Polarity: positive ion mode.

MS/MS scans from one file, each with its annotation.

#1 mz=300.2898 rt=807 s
strong (>30%): 62.0607 [C2H8NO+]
medium (5-30%): 57.0708 [C4H9+] 71.0862 [C5H11+] 283.2628 [C18H35O2+ (loss of NH3)] 300.2896 [C18H38NO2+ (precursor)]
weak (<5%): 55.0551 [C4H7+] 67.0548 [C5H7+] 69.0707 [C5H9+] 81.0703 [C6H9+] 83.0857 [C6H11+] 85.1012 [C6H13+] 89.0601 95.0854 [C7H11+] 109.1009 [C8H13+ (loss of C10H25NO2)] 121.0649 124.0514 136.0760 137.0601 149.0957 164.1193 177.1278 244.1084 282.2796 [C18H36NO+ (loss of H2O)]
Identity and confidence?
C18H37NO2, seen as [M+H]+. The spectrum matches Palmitoylethanolamide, C(CCCCCC)CCCCCCCCC(=O)NCCO (MSI level 2). Branching and double-bond position are not determined by this spectrum. Class: Carboximidic acids and derivatives.

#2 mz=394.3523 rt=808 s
strong (>30%): 89.0601 195.1235 [C8H19O5+ (loss of C13H29N)]
medium (5-30%): 57.0706 [C4H9+] 133.0856 177.1126
weak (<5%): 55.0547 67.0547 69.0996 71.0864 [C5H11+] 81.0704 83.0858 85.1013 87.0446 107.0702 [C4H11O3+] 130.0864 151.0967 [C6H15O4+] 377.3202
Best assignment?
C21H48NO5+; most likely C21H44O5 as [M+NH4]+. No structure assigned. Likely class: Organooxygen compounds. (p = 0.98).
Candidates for C21H44O5 [M+NH4]+, with the chance of each: 2-[2-[2-(2-tridecoxyethoxy)ethoxy]ethoxy]ethanol, CCCCCCCCCCCCCOCCOCCOCCOCCO: 13%; 2-[2-[2-(2-tridecan-7-yloxyethoxy)ethoxy]ethoxy]ethanol, CCCCCCC(CCCCCC)OCCOCCOCCOCCO: 6%; CCCCCCCCCCCC(C)OCCOCCOCCOCCO (in silico): 4%; something else: 77%

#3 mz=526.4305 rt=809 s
strong (>30%): 89.0599 133.0854 327.2021 [C14H31O8+ (loss of C13H29N)]
medium (5-30%): 57.0708 [C4H9+] 177.1123
weak (<5%): 71.0863 73.0655 85.1013 87.0445 88.0764 107.0709 130.0865 131.0700 169.0863 221.1397 239.1495 [C10H23O6+] 256.2638 [C16H34NO+] 283.1758 509.4090
What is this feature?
C27H60NO8+; most likely C27H56O8 as [M+NH4]+. No structure assigned. Likely class: Organooxygen compounds. (p = 0.99).
Candidates for C27H56O8 [M+NH4]+, with the chance of each: CCCCCCCCCCCCCOCCOCCOCCOCCOCCOCCOCCO: 19%; CCCCCCCCCCCC(C)OCCOCCOCCOCCOCCOCCOCCO (in silico): 10%; something else: 71%

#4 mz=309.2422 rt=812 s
strong (>30%): 309.2400 [C19H33O3+ (precursor)]
medium (5-30%): 55.0551 [C4H7+] 67.0548 [C5H7+] 69.0707 [C5H9+] 71.0862 [C5H11+] 79.0547 [C6H7+] 81.0704 [C6H9+] 93.0700 [C7H9+] 95.0855 [C7H11+] 99.0807 [C6H11O+] 105.0703 [C8H9+] 107.0857 [C8H11+] 109.0654 [C7H9O+] 165.1266 291.2312 [C19H31O2+ (loss of H2O)]
weak (<5%): 57.0708 [C4H9+] 83.0858 [C6H11+] 91.0545 [C7H7+] 97.0654 [C6H9O+] 119.0859 [C9H11+ (loss of C10H22O3)] 121.1016 [C9H13+ (loss of C10H20O3)] 123.1172 [C9H15+ (loss of C10H18O3)] 133.1014 [C10H13+ (loss of C9H20O3)] 135.1165 [C10H15+ (loss of C9H18O3)] 147.1160 [C11H15+ (loss of C8H18O3)] 149.1319 [C11H17+ (loss of C8H16O3)] 161.1313 193.1582 [C13H21O+ (loss of C6H12O2)]
Identity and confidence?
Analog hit: FA 18:3;O | [M+H]+ | delta +14.0157 | +CH2. Ion C19H33O3+, neutral C19H32O3. Probably one more CH2 (methylated form or homolog); the site is not known. The scaffold is a hypothesis.

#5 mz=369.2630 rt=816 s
strong (>30%): 81.0703 [C6H9+] 165.1264 289.2142 333.2400 351.2530 [C21H35O4+ (loss of H2O)]
medium (5-30%): 55.0551 [C4H7+] 57.0708 [C4H9+] 67.0547 [C5H7+] 69.0707 [C5H9+] 71.0862 [C5H11+] 79.0546 [C6H7+] 91.0544 [C7H7+] 93.0699 [C7H9+] 95.0863 [C7H11+] 99.0807 [C6H11O+] 105.0703 [C8H9+] 107.0856 [C8H11+] 109.0653 [C7H9O+] 119.0857 [C9H11+] 121.0649 [C8H9O+] 131.0856 [C10H11+] 133.1012 [C10H13+] 135.0805 [C9H11O+] 145.1007 [C11H13+] 177.1278 [C12H17O+ (loss of C9H20O4)] 181.1594 [C12H21O+ (loss of C9H16O4)] 261.2209 [C18H29O+ (loss of C3H8O4)] 307.2271 [C19H31O3+ (loss of C2H6O2)]
Identity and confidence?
Composition C21H37O5+; not identified further. (p = 0.99)

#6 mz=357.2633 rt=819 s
strong (>30%): 69.0702 [C5H9+] 71.0863 [C5H11+] 81.0704 [C6H9+] 85.0291 [C4H5O2+] 95.0855 [C7H11+] 99.0808 [C6H11O+] 121.1017 [C9H13+] 139.1115 [C9H15O+] 143.1063 [C8H15O2+] 157.1224 [C9H17O2+] 339.2519
medium (5-30%): 55.0551 [C4H7+] 67.0547 [C5H7+] 79.0547 [C6H7+] 83.0498 [C5H7O+] 87.0446 [C4H7O2+] 93.0701 [C7H9+] 97.0654 [C6H9O+] 109.1009 [C8H13+] 183.1373 [C11H19O2+ (loss of C9H18O3)] 197.1531 [C12H21O2+ (loss of C8H16O3)] 201.1482 [C11H21O3+ (loss of C9H16O2)] 225.1485 [C13H21O3+ (loss of C7H16O2)] 229.1420 241.1789 269.1745 [C15H25O4+ (loss of C5H12O)] 277.2169 [C18H29O2+ (loss of C2H8O3)] 295.2271 [C18H31O3+ (loss of C2H6O2)]
Best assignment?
C20H37O5+; most likely C20H36O5 as [M+H]+. No structure assigned. (p = 0.82)

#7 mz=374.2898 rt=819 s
strong (>30%): 71.0862 [C5H11+] 99.0806 [C6H11O+] 143.1058 339.2514
medium (5-30%): 53.0030 [C3HO+] 55.0550 [C4H7+] 57.0708 [C4H9+] 69.0706 [C5H9+] 70.0655 81.0702 [C6H9+] 83.0864 [C6H11+] 88.0765 93.0699 [C7H9+] 95.0861 [C7H11+] 102.0912 109.1010 [C8H13+] 121.1015 [C9H13+] 197.1521 215.1651 [C12H23O3+ (loss of C8H17NO2)] 229.1447 [C12H21O4+ (loss of C8H19NO)] 241.1792 [C14H25O3+ (loss of C6H15NO2)] 277.2156 [C18H29O2+ (loss of C2H11NO3)] 295.2260 [C18H31O3+ (loss of C2H9NO2)] 312.3257
weak (<5%): 87.0444 111.1172 161.1330 271.2257
Best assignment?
C20H40NO5+; most likely C20H36O5 as [M+NH4]+. No structure assigned. (p = 0.96)

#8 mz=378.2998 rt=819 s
strong (>30%): 88.0764 [C4H10NO+] 378.3017 [C23H40NO3+ (precursor)]
medium (5-30%): 70.0656 [C4H8N+] 71.0862 [C5H11+] 165.1264 280.2260 291.2310 [C19H31O2+ (loss of C4H9NO)]
weak (<5%): 55.0551 57.0707 67.0547 69.0706 79.0546 81.0703 [C6H9+] 83.0858 86.0601 91.0543 93.0699 95.0862 97.0654 99.0806 105.0703 107.0855 109.0654 [C7H9O+] 114.0547 119.0858 133.1013 230.2474 231.2510
Which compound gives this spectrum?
Composition C23H40NO3+; not identified further. (p = 0.98)

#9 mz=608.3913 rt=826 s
strong (>30%): 67.0548 [C5H7+] 109.1011 [C8H13+] 467.3757 [C28H51O5+ (loss of C2H8NO4P)]
medium (5-30%): 55.0550 [C4H7+] 57.0704 [C4H9+] 69.0702 [C5H9+] 71.0862 [C5H11+] 81.0704 [C6H9+] 83.0857 [C6H11+] 85.1013 [C6H13+] 95.0855 [C7H11+] 590.3806 [C30H57NO8P+ (loss of H2O)]
weak (<5%): 51.9284 59.0496 [C3H7O+] 79.0547 89.0599 91.0546 [C7H7+] 93.0701 97.1009 119.0860 133.0856 155.1060 173.1174 [C9H17O3+] 180.1375 198.1492 [C11H20NO2+] 227.2003 313.2711 352.1486
What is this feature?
Composition C30H59NO9P+; not identified further. Likely class: Glycerophospholipids. (p = 0.99)

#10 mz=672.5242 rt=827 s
strong (>30%): 89.0600 [C4H9O2+] 133.0855 [C6H13O3+] 459.2795 [C20H43O11+]
medium (5-30%): 57.0704 [C4H9+] 87.0446 [C4H7O2+] 177.1125 [C8H17O4+] 221.1369
weak (<5%): 55.0547 59.0497 [C3H7O+] 67.0547 71.0865 73.0650 81.0704 83.0494 85.1014 95.0855 130.0865 131.0702 175.0957 181.0258 265.1658 283.1725 313.1186 371.2224 415.2517 599.2504 613.3517 655.3096
Which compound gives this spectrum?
C34H74NO11+; most likely C34H70O11 as [M+NH4]+. No structure assigned. (p = 0.91).
Candidates for C34H70O11 [M+NH4]+, with the chance of each: CCCCCCCCCCCCCCOCCOCCOCCOCCOCCOCCOCCOCCOCCOCCO: 28%; CCCCCCCCCCCCC(C)OCCOCCOCCOCCOCCOCCOCCOCCOCCOCCO (in silico): 5%; something else: 67%

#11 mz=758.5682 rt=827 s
strong (>30%): 86.0971 [C5H12N+] 184.0731 [C5H15NO4P+]
medium (5-30%): 60.0815 [C3H10N+] 125.0000 [C2H6O4P+]
weak (<5%): 71.0736 98.9842 104.1074 758.5753 [C42H81NO8P+ (precursor)]
Annotation?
phosphatidylcholine; PC 34:2; C42H80NO8P; [M+H]+.

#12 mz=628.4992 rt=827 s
strong (>30%): 89.0599 [C4H9O2+] 133.0854 [C6H13O3+] 415.2511
medium (5-30%): 57.0708 [C4H9+] 59.0500 [C3H7O+] 71.0862 [C5H11+] 87.0445 [C4H7O2+] 177.1122 [C8H17O4+] 221.1396 [C10H21O5+]
weak (<5%): 58.0657 67.0547 69.0707 73.0655 81.0702 85.1013 95.0854 117.0912 130.0862 131.0700 136.0402 175.0956 236.1510 239.1496 265.1656 283.1768 309.1883 327.2014 371.2279 [C16H35O9+]
What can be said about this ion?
C32H70NO10+; most likely C32H66O10 as [M+NH4]+. No structure assigned. Likely class: Organooxygen compounds. (p = 0.95).
Candidates for C32H66O10 [M+NH4]+, with the chance of each: CCCCCCCCCCCCCCOCCOCCOCCOCCOCCOCCOCCOCCOCCO: 50%; something else: 50%
